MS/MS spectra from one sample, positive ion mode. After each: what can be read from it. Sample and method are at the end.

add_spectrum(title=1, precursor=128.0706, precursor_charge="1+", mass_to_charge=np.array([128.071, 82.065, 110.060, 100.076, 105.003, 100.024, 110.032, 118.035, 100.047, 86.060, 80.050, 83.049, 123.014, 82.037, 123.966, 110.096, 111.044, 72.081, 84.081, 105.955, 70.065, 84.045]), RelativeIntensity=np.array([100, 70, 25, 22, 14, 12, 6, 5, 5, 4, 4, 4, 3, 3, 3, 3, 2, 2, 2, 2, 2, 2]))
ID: Ion formula C6H10NO2+; adduct and structure open. Elutes at 37 s.
Peak assignments: 80.050 C5H6N+ loss of CH4O2; 82.065 C5H8N+ loss of CH2O2; 83.049 C5H7O+ loss of CH3NO; 86.060 C4H8NO+ loss of C2H2O; 100.076 C5H10NO+ loss of CO; 110.060 C6H8NO+ loss of H2O; 128.071 C6H10NO2+ precursor

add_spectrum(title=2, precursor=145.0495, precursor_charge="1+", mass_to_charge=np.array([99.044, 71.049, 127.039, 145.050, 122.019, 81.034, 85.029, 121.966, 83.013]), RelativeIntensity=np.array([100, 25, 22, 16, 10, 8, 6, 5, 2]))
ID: Ion formula C6H9O4+; adduct and structure open. Elutes at 41 s.
Peak assignments: 71.049 C4H7O+ loss of C2H2O3; 81.034 C5H5O+ loss of CH2O2 + H2O; 85.029 C4H5O2+ loss of C2H4O2; 99.044 C5H7O2+ loss of CH2O2; 127.039 C6H7O3+ loss of H2O; 145.050 C6H9O4+ precursor

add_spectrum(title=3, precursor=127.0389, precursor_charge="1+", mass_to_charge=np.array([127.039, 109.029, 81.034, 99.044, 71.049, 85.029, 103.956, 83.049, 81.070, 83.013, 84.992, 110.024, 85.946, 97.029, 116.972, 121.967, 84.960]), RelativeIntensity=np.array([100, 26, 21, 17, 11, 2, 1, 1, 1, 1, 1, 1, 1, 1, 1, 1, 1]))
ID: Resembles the [M+H]+ spectrum of patulin (O=C1C=C2C(=CCOC2O)O1, m/z 155.0339); the precursor differs by -CO. Likely C6H6O3, observed as [M+H]+. The formula is firmer than the structure. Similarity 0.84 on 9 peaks. May be an in-source fragment of scan 2. Elutes at 41 s.
Peak assignments: 71.049 C4H7O+ loss of C2O2; 81.034 C5H5O+ loss of CH2O2; 83.013 C4H3O2+ loss of C2H4O; 83.049 C5H7O+ loss of CO2; 85.029 C4H5O2+ loss of C2H2O; 99.044 C5H7O2+ loss of CO; 109.029 C6H5O2+ loss of H2O; 127.039 C6H7O3+ precursor

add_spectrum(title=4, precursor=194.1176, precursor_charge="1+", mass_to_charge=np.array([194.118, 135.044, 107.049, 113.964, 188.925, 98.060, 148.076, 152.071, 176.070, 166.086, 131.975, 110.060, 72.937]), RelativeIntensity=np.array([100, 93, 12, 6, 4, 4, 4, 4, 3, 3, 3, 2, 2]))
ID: Ion formula C11H16NO2+; adduct and structure open. Elutes at 44 s.
Peak assignments: 98.060 C5H8NO+ loss of C6H8O; 107.049 C7H7O+ loss of C4H9NO; 135.044 C8H7O2+ loss of C3H9N; 148.076 C9H10NO+ loss of C2H6O; 152.071 C8H10NO2+ loss of C3H6; 194.118 C11H16NO2+ precursor

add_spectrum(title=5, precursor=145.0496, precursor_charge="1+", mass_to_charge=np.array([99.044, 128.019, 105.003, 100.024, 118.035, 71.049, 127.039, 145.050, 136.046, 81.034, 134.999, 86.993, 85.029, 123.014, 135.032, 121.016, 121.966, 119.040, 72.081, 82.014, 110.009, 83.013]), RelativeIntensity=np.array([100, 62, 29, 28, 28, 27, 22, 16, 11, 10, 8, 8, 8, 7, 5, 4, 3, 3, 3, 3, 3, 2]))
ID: Ion formula C6H9O4+; adduct and structure open. Elutes at 49 s.
Peak assignments: 71.049 C4H7O+ loss of C2H2O3; 81.034 C5H5O+ loss of CH2O2 + H2O; 85.029 C4H5O2+ loss of C2H4O2; 99.044 C5H7O2+ loss of CH2O2; 127.039 C6H7O3+ loss of H2O; 145.050 C6H9O4+ precursor

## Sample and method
Organism: Solanum lycopersicum
Instrument: Q Exactive
Study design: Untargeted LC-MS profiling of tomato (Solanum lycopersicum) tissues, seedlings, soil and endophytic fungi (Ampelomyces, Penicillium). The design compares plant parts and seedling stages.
Extract: methanol-water (1:1)
Material: Stem
Method: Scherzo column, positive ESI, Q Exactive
Project: Tomato Endophyte Positive Mode
